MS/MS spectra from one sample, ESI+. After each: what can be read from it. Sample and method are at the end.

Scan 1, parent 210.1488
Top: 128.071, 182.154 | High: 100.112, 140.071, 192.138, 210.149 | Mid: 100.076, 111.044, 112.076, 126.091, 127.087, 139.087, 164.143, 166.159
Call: The ion is C12H20NO2+. tR 703 s.
Fragment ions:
  100.076 = C5H10NO+ (loss of C7H10O)
  100.112 = C6H14N+ (loss of C6H6O2)
  111.044 = C6H7O2+ (loss of C6H13N)
  112.076 = C6H10NO+ (loss of C6H10O)
  126.091 = C7H12NO+ (loss of C5H8O)
  128.071 = C6H10NO2+ (loss of C6H10)
  140.071 = C7H10NO2+ (loss of C5H10)
  164.143 = C11H18N+ (loss of CH2O2)
  166.159 = C11H20N+ (loss of CO2)
  182.154 = C11H20NO+ (loss of CO)
  192.138 = C12H18NO+ (loss of H2O)
  210.149 = C12H20NO2+ (precursor)

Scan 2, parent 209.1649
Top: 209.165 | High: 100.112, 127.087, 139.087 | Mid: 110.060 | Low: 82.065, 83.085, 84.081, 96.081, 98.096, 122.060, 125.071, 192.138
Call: The ion is C12H21N2O+. tR 707 s.
Fragment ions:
  82.065 = C5H8N+ (loss of C7H13NO)
  83.085 = C6H11+ (loss of C6H10N2O)
  96.081 = C6H10N+ (loss of C6H11NO)
  100.112 = C6H14N+ (loss of C6H7NO)
  110.060 = C6H8NO+ (loss of C6H13N)
  127.087 = C6H11N2O+ (loss of C6H10)
  139.087 = C7H11N2O+ (loss of C5H10)
  192.138 = C12H18NO+ (loss of NH3)
  209.165 = C12H21N2O+ (precursor)

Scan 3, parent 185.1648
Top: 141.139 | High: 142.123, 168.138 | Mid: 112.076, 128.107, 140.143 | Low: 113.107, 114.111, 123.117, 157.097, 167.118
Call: The ion is C10H21N2O+. tR 708 s.
Fragment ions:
  112.076 = C6H10NO+ (loss of C4H11N)
  128.107 = C7H14NO+ (loss of C3H7N)
  140.143 = C9H18N+ (loss of CH3NO)
  141.139 = C8H17N2+ (loss of C2H4O)
  142.123 = C8H16NO+ (loss of C2H5N)
  168.138 = C10H18NO+ (loss of NH3)

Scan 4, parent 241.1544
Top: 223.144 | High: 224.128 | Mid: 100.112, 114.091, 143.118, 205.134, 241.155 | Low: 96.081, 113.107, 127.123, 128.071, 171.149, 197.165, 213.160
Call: Likely formula C12H20N2O3 ([M+H]+, ion C12H21N2O3+). tR 713 s.
Fragment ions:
  100.112 = C6H14N+ (loss of C6H7NO3)
  114.091 = C6H12NO+ (loss of C6H9NO2)
  143.118 = C7H15N2O+ (loss of C5H6O2)
  197.165 = C11H21N2O+ (loss of CO2)
  205.134 = C12H17N2O+ (loss of 2 H2O)
  223.144 = C12H19N2O2+ (loss of H2O)
  224.128 = C12H18NO3+ (loss of NH3)
  241.155 = C12H21N2O3+ (precursor)

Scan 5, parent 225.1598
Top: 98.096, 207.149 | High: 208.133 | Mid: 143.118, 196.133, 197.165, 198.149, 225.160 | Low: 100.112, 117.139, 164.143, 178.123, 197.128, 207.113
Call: The ion is C12H21N2O2+. tR 714 s.
Fragment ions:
  98.096 = C6H12N+ (loss of C6H9NO2)
  100.112 = C6H14N+ (loss of C6H7NO2)
  143.118 = C7H15N2O+ (loss of C5H6O)
  196.133 = C11H18NO2+ (loss of CH3N)
  197.128 = C10H17N2O2+ (loss of C2H4)
  197.165 = C11H21N2O+ (loss of CO)
  198.149 = C11H20NO2+ (loss of HCN)
  207.149 = C12H19N2O+ (loss of H2O)
  208.133 = C12H18NO2+ (loss of NH3)
  225.160 = C12H21N2O2+ (precursor)

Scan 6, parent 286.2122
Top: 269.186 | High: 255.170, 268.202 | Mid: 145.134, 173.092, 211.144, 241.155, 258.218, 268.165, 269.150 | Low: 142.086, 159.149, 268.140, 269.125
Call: The ion is C14H28N3O3+. tR 720 s.
Fragment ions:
  145.134 = C7H17N2O+ (loss of C7H11NO2)
  173.092 = C7H13N2O3+ (loss of C7H15N)
  211.144 = C11H19N2O2+ (loss of C3H9NO)
  241.155 = C12H21N2O3+ (loss of C2H7N)
  255.170 = C13H23N2O3+ (loss of CH5N)
  258.218 = C13H28N3O2+ (loss of CO)
  268.202 = C14H26N3O2+ (loss of H2O)
  269.186 = C14H25N2O3+ (loss of NH3)

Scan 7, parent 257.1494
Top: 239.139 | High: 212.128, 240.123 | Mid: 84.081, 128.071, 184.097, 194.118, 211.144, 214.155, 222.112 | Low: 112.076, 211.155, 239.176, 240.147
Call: Best ion formula, uncertain: C12H21N2O4+. tR 722 s.
Fragment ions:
  84.081 = C5H10N+ (loss of C7H11NO4)
  128.071 = C6H10NO2+ (loss of C6H11NO2)
  184.097 = C9H14NO3+ (loss of C3H7NO)
  194.118 = C11H16NO2+ (loss of CH5NO2)
  211.144 = C11H19N2O2+ (loss of CH2O2)
  212.128 = C11H18NO3+ (loss of CH3NO)
  222.112 = C12H16NO3+ (loss of H2O + NH3)
  239.139 = C12H19N2O3+ (loss of H2O)
  240.123 = C12H18NO4+ (loss of NH3)

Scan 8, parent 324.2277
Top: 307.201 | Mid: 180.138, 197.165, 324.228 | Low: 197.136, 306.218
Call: The ion is C17H30N3O3+. tR 731 s.
Fragment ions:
  180.138 = C11H18NO+ (loss of C6H12N2O2)
  197.165 = C11H21N2O+ (loss of C6H9NO2)
  307.201 = C17H27N2O3+ (loss of NH3)
  324.228 = C17H30N3O3+ (precursor)

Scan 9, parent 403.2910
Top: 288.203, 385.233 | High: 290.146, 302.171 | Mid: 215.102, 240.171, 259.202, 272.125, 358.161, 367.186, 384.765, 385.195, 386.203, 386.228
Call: No annotation. tR 736 s.

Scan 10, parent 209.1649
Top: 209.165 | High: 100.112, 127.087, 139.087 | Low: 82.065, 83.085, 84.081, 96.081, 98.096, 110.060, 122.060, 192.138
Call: Likely formula C12H20N2O ([M+H]+, ion C12H21N2O+). tR 739 s.
Fragment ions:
  83.085 = C6H11+ (loss of C6H10N2O)
  96.081 = C6H10N+ (loss of C6H11NO)
  100.112 = C6H14N+ (loss of C6H7NO)
  110.060 = C6H8NO+ (loss of C6H13N)
  127.087 = C6H11N2O+ (loss of C6H10)
  139.087 = C7H11N2O+ (loss of C5H10)
  192.138 = C12H18NO+ (loss of NH3)
  209.165 = C12H21N2O+ (precursor)

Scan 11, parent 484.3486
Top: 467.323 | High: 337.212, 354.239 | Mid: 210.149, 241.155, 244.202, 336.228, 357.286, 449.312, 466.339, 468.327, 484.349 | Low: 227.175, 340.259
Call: Likely formula C24H45N5O5 ([M+H]+, ion C24H46N5O5+). tR 753 s.
Fragment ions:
  210.149 = C12H20NO2+
  241.155 = C12H21N2O3+
  244.202 = C12H26N3O2+
  336.228 = C18H30N3O3+ (loss of C6H16N2O2)
  337.212 = C18H29N2O4+ (loss of C6H17N3O)
  340.259 = C18H34N3O3+ (loss of C6H12N2O2)
  354.239 = C18H32N3O4+ (loss of C6H14N2O)
  357.286 = C18H37N4O3+ (loss of C6H9NO2)
  449.312 = C24H41N4O4+ (loss of H2O + NH3)
  466.339 = C24H44N5O4+ (loss of H2O)
  467.323 = C24H43N4O5+ (loss of NH3)
  484.349 = C24H46N5O5+ (precursor)

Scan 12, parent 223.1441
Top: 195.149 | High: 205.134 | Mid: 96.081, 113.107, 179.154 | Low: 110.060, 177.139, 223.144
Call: The ion is C12H19N2O2+. tR 754 s.
Fragment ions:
  96.081 = C6H10N+ (loss of C6H9NO2)
  113.107 = C6H13N2+ (loss of C6H6O2)
  179.154 = C11H19N2+ (loss of CO2)
  195.149 = C11H19N2O+ (loss of CO)
  205.134 = C12H17N2O+ (loss of H2O)
  223.144 = C12H19N2O2+ (precursor)

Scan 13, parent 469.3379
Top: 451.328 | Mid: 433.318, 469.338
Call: Likely formula C24H44N4O5 ([M+H]+, ion C24H45N4O5+). tR 761 s.
Fragment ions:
  433.318 = C24H41N4O3+ (loss of 2 H2O)
  451.328 = C24H43N4O4+ (loss of H2O)
  469.338 = C24H45N4O5+ (precursor)

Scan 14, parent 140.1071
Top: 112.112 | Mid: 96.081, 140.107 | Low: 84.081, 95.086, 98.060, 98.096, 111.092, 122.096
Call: The ion is C8H14NO+. tR 776 s.
Fragment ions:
  96.081 = C6H10N+ (loss of C2H4O)
  112.112 = C7H14N+ (loss of CO)
  140.107 = C8H14NO+ (precursor)

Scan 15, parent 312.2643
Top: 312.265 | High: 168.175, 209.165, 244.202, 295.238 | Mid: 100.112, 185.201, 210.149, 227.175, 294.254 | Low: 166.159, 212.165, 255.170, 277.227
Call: Likely formula C17H33N3O2 ([M+H]+, ion C17H34N3O2+). tR 797 s.
Fragment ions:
  100.112 = C6H14N+
  168.175 = C11H22N+ (loss of C6H12N2O2)
  185.201 = C11H25N2+ (loss of C6H9NO2)
  209.165 = C12H21N2O+ (loss of C5H13NO)
  210.149 = C12H20NO2+ (loss of C5H14N2)
  212.165 = C12H22NO2+ (loss of C5H12N2)
  227.175 = C12H23N2O2+ (loss of C5H11N)
  244.202 = C12H26N3O2+ (loss of C5H8)
  277.227 = C17H29N2O+ (loss of H2O + NH3)
  294.254 = C17H32N3O+ (loss of H2O)
  295.238 = C17H31N2O2+ (loss of NH3)
  312.265 = C17H34N3O2+ (precursor)

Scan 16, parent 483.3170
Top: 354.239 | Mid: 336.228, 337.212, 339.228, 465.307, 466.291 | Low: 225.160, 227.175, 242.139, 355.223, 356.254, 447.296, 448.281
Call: Likely formula C24H42N4O6 ([M+H]+, ion C24H43N4O6+). tR 818 s.
Fragment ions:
  336.228 = C18H30N3O3+ (loss of C6H13NO3)
  337.212 = C18H29N2O4+ (loss of C6H14N2O2)
  339.228 = C18H31N2O4+ (loss of C6H12N2O2)
  354.239 = C18H32N3O4+ (loss of C6H11NO2)
  447.296 = C24H39N4O4+ (loss of 2 H2O)
  448.281 = C24H38N3O5+ (loss of H2O + NH3)
  465.307 = C24H41N4O5+ (loss of H2O)
  466.291 = C24H40N3O6+ (loss of NH3)

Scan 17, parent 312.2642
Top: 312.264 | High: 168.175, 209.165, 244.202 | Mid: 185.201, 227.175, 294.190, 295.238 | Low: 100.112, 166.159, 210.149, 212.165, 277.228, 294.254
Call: Likely formula C17H33N3O2 ([M+H]+, ion C17H34N3O2+). tR 828 s.
Fragment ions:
  100.112 = C6H14N+
  166.159 = C11H20N+ (loss of C6H14N2O2)
  168.175 = C11H22N+ (loss of C6H12N2O2)
  185.201 = C11H25N2+ (loss of C6H9NO2)
  209.165 = C12H21N2O+ (loss of C5H13NO)
  210.149 = C12H20NO2+ (loss of C5H14N2)
  227.175 = C12H23N2O2+ (loss of C5H11N)
  244.202 = C12H26N3O2+ (loss of C5H8)
  277.228 = C17H29N2O+ (loss of H2O + NH3)
  294.254 = C17H32N3O+ (loss of H2O)
  295.238 = C17H31N2O2+ (loss of NH3)
  312.264 = C17H34N3O2+ (precursor)

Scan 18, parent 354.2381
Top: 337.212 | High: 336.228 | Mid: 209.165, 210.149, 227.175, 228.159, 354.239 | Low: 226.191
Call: The ion is C18H32N3O4+. tR 829 s.
Fragment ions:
  209.165 = C12H21N2O+ (loss of C6H11NO3)
  210.149 = C12H20NO2+ (loss of C6H12N2O2)
  227.175 = C12H23N2O2+ (loss of C6H9NO2)
  228.159 = C12H22NO3+ (loss of C6H10N2O)
  336.228 = C18H30N3O3+ (loss of H2O)
  337.212 = C18H29N2O4+ (loss of NH3)
  354.239 = C18H32N3O4+ (precursor)

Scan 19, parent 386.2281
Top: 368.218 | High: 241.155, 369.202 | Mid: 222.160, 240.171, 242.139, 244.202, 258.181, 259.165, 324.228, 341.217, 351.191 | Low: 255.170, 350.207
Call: Likely formula C18H31N3O6 ([M+H]+, ion C18H32N3O6+). tR 833 s.
Fragment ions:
  222.160 = C12H20N3O+ (loss of C6H12O5)
  240.171 = C12H22N3O2+ (loss of C6H10O4)
  241.155 = C12H21N2O3+ (loss of C6H11NO3)
  242.139 = C12H20NO4+ (loss of C6H12N2O2)
  244.202 = C12H26N3O2+ (loss of C6H6O4)
  255.170 = C13H23N2O3+ (loss of C5H9NO3)
  258.181 = C12H24N3O3+ (loss of C6H8O3)
  259.165 = C12H23N2O4+ (loss of C6H9NO2)
  324.228 = C17H30N3O3+ (loss of CH2O3)
  350.207 = C18H28N3O4+ (loss of 2 H2O)
  351.191 = C18H27N2O5+ (loss of H2O + NH3)
  368.218 = C18H30N3O5+ (loss of H2O)
  369.202 = C18H29N2O6+ (loss of NH3)

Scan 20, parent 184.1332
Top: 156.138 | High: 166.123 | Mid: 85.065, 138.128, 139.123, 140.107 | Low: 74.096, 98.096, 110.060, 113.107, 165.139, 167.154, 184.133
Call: The ion is C10H18NO2+. tR 894 s.
Fragment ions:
  85.065 = C5H9O+ (loss of C5H9NO)
  138.128 = C9H16N+ (loss of CH2O2)
  140.107 = C8H14NO+ (loss of C2H4O)
  156.138 = C9H18NO+ (loss of CO)
  166.123 = C10H16NO+ (loss of H2O)
  184.133 = C10H18NO2+ (precursor)

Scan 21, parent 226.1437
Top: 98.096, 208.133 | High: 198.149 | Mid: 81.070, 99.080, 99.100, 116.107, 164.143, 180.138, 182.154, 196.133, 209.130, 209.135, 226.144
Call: The ion is C12H20NO3+. tR 898 s.
Fragment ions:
  81.070 = C6H9+ (loss of C6H11NO3)
  98.096 = C6H12N+ (loss of C6H8O3)
  99.080 = C6H11O+ (loss of C6H9NO2)
  116.107 = C6H14NO+ (loss of C6H6O2)
  164.143 = C11H18N+ (loss of CH2O3)
  180.138 = C11H18NO+ (loss of CH2O2)
  182.154 = C11H20NO+ (loss of CO2)
  196.133 = C11H18NO2+ (loss of CH2O)
  198.149 = C11H20NO2+ (loss of CO)
  208.133 = C12H18NO2+ (loss of H2O)
  226.144 = C12H20NO3+ (precursor)

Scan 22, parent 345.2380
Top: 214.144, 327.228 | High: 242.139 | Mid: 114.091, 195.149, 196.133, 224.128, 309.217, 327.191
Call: Likely formula C17H32N2O5 ([M+H]+, ion C17H33N2O5+). tR 904 s.
Fragment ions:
  114.091 = C6H12NO+
  195.149 = C11H19N2O+ (loss of C6H14O4)
  196.133 = C11H18NO2+ (loss of C6H15NO3)
  214.144 = C11H20NO3+ (loss of C6H13NO2)
  242.139 = C12H20NO4+ (loss of C5H13NO)
  309.217 = C17H29N2O3+ (loss of 2 H2O)
  327.228 = C17H31N2O4+ (loss of H2O)

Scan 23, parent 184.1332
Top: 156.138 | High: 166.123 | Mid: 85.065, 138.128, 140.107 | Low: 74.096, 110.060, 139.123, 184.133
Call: The ion is C10H18NO2+. tR 927 s.
Fragment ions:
  74.096 = C4H12N+ (loss of C6H6O2)
  85.065 = C5H9O+ (loss of C5H9NO)
  138.128 = C9H16N+ (loss of CH2O2)
  140.107 = C8H14NO+ (loss of C2H4O)
  156.138 = C9H18NO+ (loss of CO)
  166.123 = C10H16NO+ (loss of H2O)
  184.133 = C10H18NO2+ (precursor)

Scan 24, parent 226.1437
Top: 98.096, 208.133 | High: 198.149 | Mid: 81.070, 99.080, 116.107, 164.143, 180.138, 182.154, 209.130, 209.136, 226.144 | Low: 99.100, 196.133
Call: The ion is C12H20NO3+. tR 931 s.
Fragment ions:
  81.070 = C6H9+ (loss of C6H11NO3)
  98.096 = C6H12N+ (loss of C6H8O3)
  99.080 = C6H11O+ (loss of C6H9NO2)
  116.107 = C6H14NO+ (loss of C6H6O2)
  164.143 = C11H18N+ (loss of CH2O3)
  180.138 = C11H18NO+ (loss of CH2O2)
  182.154 = C11H20NO+ (loss of CO2)
  196.133 = C11H18NO2+ (loss of CH2O)
  198.149 = C11H20NO2+ (loss of CO)
  208.133 = C12H18NO2+ (loss of H2O)
  226.144 = C12H20NO3+ (precursor)

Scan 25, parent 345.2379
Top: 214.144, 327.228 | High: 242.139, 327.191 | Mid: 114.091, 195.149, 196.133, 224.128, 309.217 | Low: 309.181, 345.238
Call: Likely formula C17H32N2O5 ([M+H]+, ion C17H33N2O5+). tR 942 s.
Fragment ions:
  114.091 = C6H12NO+
  195.149 = C11H19N2O+ (loss of C6H14O4)
  196.133 = C11H18NO2+ (loss of C6H15NO3)
  214.144 = C11H20NO3+ (loss of C6H13NO2)
  242.139 = C12H20NO4+ (loss of C5H13NO)
  309.217 = C17H29N2O3+ (loss of 2 H2O)
  327.228 = C17H31N2O4+ (loss of H2O)
  345.238 = C17H33N2O5+ (precursor)

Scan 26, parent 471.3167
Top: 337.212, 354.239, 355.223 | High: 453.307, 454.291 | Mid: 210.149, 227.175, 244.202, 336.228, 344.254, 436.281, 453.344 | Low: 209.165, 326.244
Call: Likely formula C23H42N4O6 ([M+H]+, ion C23H43N4O6+). tR 1026 s.
Fragment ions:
  209.165 = C12H21N2O+
  210.149 = C12H20NO2+
  227.175 = C12H23N2O2+
  244.202 = C12H26N3O2+
  336.228 = C18H30N3O3+ (loss of C5H13NO3)
  337.212 = C18H29N2O4+ (loss of C5H14N2O2)
  344.254 = C17H34N3O4+ (loss of C6H9NO2)
  354.239 = C18H32N3O4+ (loss of C5H11NO2)
  355.223 = C18H31N2O5+ (loss of C5H12N2O)
  436.281 = C23H38N3O5+ (loss of H2O + NH3)
  453.307 = C23H41N4O5+ (loss of H2O)
  454.291 = C23H40N3O6+ (loss of NH3)

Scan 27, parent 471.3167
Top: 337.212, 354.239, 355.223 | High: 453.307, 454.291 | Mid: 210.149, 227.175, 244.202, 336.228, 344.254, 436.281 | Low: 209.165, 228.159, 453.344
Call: Likely formula C23H42N4O6 ([M+H]+, ion C23H43N4O6+). tR 1060 s.
Fragment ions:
  210.149 = C12H20NO2+
  227.175 = C12H23N2O2+
  244.202 = C12H26N3O2+
  336.228 = C18H30N3O3+ (loss of C5H13NO3)
  337.212 = C18H29N2O4+ (loss of C5H14N2O2)
  344.254 = C17H34N3O4+ (loss of C6H9NO2)
  354.239 = C18H32N3O4+ (loss of C5H11NO2)
  355.223 = C18H31N2O5+ (loss of C5H12N2O)
  436.281 = C23H38N3O5+ (loss of H2O + NH3)
  453.307 = C23H41N4O5+ (loss of H2O)
  454.291 = C23H40N3O6+ (loss of NH3)

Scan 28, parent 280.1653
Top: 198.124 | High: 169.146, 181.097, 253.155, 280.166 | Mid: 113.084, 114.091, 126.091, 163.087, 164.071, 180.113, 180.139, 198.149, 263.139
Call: Likely formula C14H21N3O3 ([M+H]+, ion C14H22N3O3+). tR 1071 s.
Fragment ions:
  114.091 = C6H12NO+ (loss of C8H10N2O2)
  126.091 = C7H12NO+ (loss of C7H10N2O2)
  163.087 = C9H11N2O+ (loss of C5H11NO2)
  164.071 = C9H10NO2+ (loss of C5H12N2O)
  180.113 = C9H14N3O+ (loss of C5H8O2)
  180.139 = C11H18NO+ (loss of C3H4N2O2)
  181.097 = C9H13N2O2+ (loss of C5H9NO)
  198.124 = C9H16N3O2+ (loss of C5H6O)
  198.149 = C11H20NO2+ (loss of C3H2N2O)
  253.155 = C13H21N2O3+ (loss of HCN)
  263.139 = C14H19N2O3+ (loss of NH3)
  280.166 = C14H22N3O3+ (precursor)

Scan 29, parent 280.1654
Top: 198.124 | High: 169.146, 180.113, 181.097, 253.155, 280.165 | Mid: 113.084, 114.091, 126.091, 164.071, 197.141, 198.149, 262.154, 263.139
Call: Likely formula C14H21N3O3 ([M+H]+, ion C14H22N3O3+). tR 1104 s.
Fragment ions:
  114.091 = C6H12NO+ (loss of C8H10N2O2)
  126.091 = C7H12NO+ (loss of C7H10N2O2)
  164.071 = C9H10NO2+ (loss of C5H12N2O)
  180.113 = C9H14N3O+ (loss of C5H8O2)
  181.097 = C9H13N2O2+ (loss of C5H9NO)
  198.124 = C9H16N3O2+ (loss of C5H6O)
  198.149 = C11H20NO2+ (loss of C3H2N2O)
  253.155 = C13H21N2O3+ (loss of HCN)
  262.154 = C14H20N3O2+ (loss of H2O)
  263.139 = C14H19N2O3+ (loss of NH3)
  280.165 = C14H22N3O3+ (precursor)

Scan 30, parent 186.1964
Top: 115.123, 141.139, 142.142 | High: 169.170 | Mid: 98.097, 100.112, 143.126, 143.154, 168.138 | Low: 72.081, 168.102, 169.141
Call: Likely formula C10H23N3 ([M+H]+, ion C10H24N3+). tR 1143 s.
Fragment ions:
  98.097 = C6H12N+ (loss of C4H12N2)
  100.112 = C6H14N+ (loss of C4H10N2)
  115.123 = C6H15N2+ (loss of C4H9N)
  141.139 = C8H17N2+ (loss of C2H7N)
  143.154 = C8H19N2+ (loss of C2H5N)
  169.170 = C10H21N2+ (loss of NH3)

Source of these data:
Source given for the study: environmental samples
Instrument: LTQ Orbitrap Velos Pro
Preparation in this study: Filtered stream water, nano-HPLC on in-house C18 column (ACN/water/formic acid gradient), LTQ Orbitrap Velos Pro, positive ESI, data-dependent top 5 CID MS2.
Material: stream water
Setting: West Elk stream
Health: hydraulic fracturing unimpacted
Treatment: DBNPA biocide
Time: day 0
Microcosm type: abiotic
Dataset: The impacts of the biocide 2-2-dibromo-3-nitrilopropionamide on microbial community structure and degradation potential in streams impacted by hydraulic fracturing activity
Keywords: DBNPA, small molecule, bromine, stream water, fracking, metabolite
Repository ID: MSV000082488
